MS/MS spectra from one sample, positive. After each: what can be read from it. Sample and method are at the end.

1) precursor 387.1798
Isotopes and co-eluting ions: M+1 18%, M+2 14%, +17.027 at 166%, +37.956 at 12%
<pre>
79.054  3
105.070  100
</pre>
Composition C22H27O6+; not identified further. Retention time: 0.8 min. Energy setting: 50.
Candidates for C22H26O6 [M+H]+, with the chance of each: Cc1ccc(C2OC3COC(c4ccc(C)cc4)OC3C(C(O)CO)O2)cc1 (0.41); Cc1ccc(Cc2cc3c(cc2C)COC32OC(CO)C(O)C(O)C2O)cc1 (0.04); something else (0.55)

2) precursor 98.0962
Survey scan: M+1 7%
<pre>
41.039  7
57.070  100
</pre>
Composition C6H12N+; not identified further. Retention time: 0.8 min. Energy setting: 50.

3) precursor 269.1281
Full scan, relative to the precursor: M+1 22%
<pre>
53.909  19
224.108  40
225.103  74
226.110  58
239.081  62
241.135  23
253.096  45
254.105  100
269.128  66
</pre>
Composition C16H17N2O2+; not identified further. Retention time: 0.8 min. Energy setting: 50.

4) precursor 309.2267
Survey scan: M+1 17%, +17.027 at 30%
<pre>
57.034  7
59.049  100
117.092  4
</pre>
Ion C15H33O6+, likely [M+H]+ of C15H32O6; structure open. Retention time: 0.8 min. Energy setting: 50.
Candidates for C15H32O6 [M+H]+, with the chance of each: PPG (5), CC(O)COC(C)COC(C)COC(C)COC(C)CO (0.28); CC(O)COCC(C)OC(C)COCC(C)OC(C)CO (0.08); CC(O)COC(C)COCC(C)OCC(C)OCC(C)O (0.04); OCCCOCCCOCCCOCCCOCCCO (0.03); something else (0.57)

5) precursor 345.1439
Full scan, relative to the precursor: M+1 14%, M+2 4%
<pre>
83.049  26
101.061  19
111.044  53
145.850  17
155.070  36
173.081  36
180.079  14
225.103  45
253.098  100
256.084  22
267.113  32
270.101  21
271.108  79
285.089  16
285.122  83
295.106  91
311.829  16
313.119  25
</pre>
Assigned ions: 271.108 C15H15N2O3+, 253.098 C15H13N2O2+, 111.044 C6H7O2+. Ion C18H21N2O5+, likely [M+H]+ of C18H20N2O5; structure open. Retention time: 0.8 min. Energy setting: 50.

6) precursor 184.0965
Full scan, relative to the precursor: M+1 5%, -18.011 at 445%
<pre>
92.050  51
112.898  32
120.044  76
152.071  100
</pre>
Composition C9H14NO3+; not identified further. May be an in-source fragment. Retention time: 0.8 min. Energy setting: 50.

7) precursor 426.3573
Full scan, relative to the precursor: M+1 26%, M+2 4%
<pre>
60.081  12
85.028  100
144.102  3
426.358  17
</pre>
Main product ions: 85.028 C4H5O2+, 60.081 C3H10N+. Composition C25H48NO4+; not identified further. Retention time: 0.9 min. Energy setting: 50.

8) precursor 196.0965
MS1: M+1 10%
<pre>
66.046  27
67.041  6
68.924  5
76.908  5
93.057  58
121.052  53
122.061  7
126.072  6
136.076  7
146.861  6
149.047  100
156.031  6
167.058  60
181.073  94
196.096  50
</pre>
Ion C10H14NO3+, likely [M+H]+ of C10H13NO3; structure open. Class: Benzene and substituted derivatives. Retention time: 0.9 min. Energy setting: 50.
Candidates for C10H13NO3 [M+H]+, with the chance of each: Damascenine, CNc1c(OC)cccc1C(=O)OC (0.22); something else (0.78)

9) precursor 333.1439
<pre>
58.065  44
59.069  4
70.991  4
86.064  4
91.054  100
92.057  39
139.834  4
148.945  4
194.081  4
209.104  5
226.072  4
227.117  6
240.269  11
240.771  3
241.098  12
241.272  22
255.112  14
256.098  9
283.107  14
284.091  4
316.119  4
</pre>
Composition C17H21N2O5+; not identified further. Another ion of the same compound would help confirm this. Retention time: 0.9 min. Energy setting: 50.

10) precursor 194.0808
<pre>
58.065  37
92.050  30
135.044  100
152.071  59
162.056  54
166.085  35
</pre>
Ion C10H12NO3+, likely [M+H]+ of C10H11NO3; structure open. Retention time: 0.9 min. Energy setting: 50.
Candidates for C10H11NO3 [M+H]+, with the chance of each: Methyl 2-Acetamidobenzoate, COC(=O)c1ccccc1NC(C)=O (0.40); something else (0.60)

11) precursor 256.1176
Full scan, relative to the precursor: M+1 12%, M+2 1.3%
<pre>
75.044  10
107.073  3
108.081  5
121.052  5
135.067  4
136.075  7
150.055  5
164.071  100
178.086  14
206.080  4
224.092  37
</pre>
Composition C12H18NO5+; not identified further. Retention time: 0.9 min. Energy setting: 50.

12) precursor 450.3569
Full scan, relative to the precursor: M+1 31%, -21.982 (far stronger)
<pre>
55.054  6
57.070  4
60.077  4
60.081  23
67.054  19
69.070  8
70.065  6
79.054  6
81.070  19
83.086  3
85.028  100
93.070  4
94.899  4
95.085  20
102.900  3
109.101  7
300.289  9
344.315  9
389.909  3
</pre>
Composition C27H48NO4+; not identified further. Retention time: 0.9 min. Energy setting: 50.

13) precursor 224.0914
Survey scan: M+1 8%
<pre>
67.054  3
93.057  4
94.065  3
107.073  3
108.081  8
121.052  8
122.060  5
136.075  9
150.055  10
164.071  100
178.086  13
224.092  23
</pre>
Composition C11H14NO4+; not identified further. Retention time: 0.9 min. Energy setting: 50.

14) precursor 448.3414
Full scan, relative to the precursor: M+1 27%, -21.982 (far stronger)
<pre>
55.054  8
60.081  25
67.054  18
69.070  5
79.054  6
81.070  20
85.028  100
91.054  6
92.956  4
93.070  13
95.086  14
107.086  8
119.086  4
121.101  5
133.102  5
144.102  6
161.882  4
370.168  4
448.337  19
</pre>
Composition C27H46NO4+; not identified further. Class: Fatty Acyls. Retention time: 0.9 min. Energy setting: 50.

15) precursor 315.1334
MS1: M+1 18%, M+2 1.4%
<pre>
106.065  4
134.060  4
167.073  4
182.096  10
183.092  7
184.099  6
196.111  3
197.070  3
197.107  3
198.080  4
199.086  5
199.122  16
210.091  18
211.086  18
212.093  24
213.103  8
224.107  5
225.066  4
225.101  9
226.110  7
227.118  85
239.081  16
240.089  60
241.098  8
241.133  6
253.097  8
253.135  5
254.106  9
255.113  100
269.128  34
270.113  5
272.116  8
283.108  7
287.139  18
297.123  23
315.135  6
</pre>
Peaks explained: 297.123 C17H17N2O3+, 269.128 C16H17N2O2+, 255.113 C15H15N2O2+, 227.118 C14H15N2O+. Composition C17H19N2O4+; not identified further. Class: Tetrapyrroles and derivatives. Retention time: 0.9 min. Energy setting: 50.

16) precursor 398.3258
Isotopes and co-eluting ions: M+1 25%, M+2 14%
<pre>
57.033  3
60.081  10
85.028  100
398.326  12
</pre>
Fragments: 85.028 C4H5O2+, 60.081 C3H10N+. acylcarnitine; CAR 16:1; C23H43NO4; [M+H]+. Double-bond position and branching are not determined. Retention time: 0.9 min. Energy setting: 50.

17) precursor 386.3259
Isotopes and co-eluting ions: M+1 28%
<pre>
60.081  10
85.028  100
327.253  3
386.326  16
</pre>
[M+H]+ of CAR 15:0, C22H43NO4 (rule-based lipid annotation). Retention time: 0.9 min. Energy setting: 50.

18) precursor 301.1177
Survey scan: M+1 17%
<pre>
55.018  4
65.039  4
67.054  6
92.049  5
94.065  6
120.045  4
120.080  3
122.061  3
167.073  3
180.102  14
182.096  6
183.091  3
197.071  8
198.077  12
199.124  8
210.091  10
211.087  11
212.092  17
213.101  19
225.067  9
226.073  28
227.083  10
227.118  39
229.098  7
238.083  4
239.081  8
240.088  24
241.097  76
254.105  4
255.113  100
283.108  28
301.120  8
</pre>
Peaks explained: 283.108 C16H15N2O3+, 255.113 C15H15N2O2+, 241.097 C14H13N2O2+, 227.118 C14H15N2O+. Composition C16H17N2O4+; not identified further. Retention time: 0.9 min. Energy setting: 50.

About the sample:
Sample origin: Homo sapiens (uninfected)
Mass spectrometer: Thermo Orbitrap Exploris 240
Time: 8 h
Health: uninfected
Dose: 41 µM
Material: red blood cells
Run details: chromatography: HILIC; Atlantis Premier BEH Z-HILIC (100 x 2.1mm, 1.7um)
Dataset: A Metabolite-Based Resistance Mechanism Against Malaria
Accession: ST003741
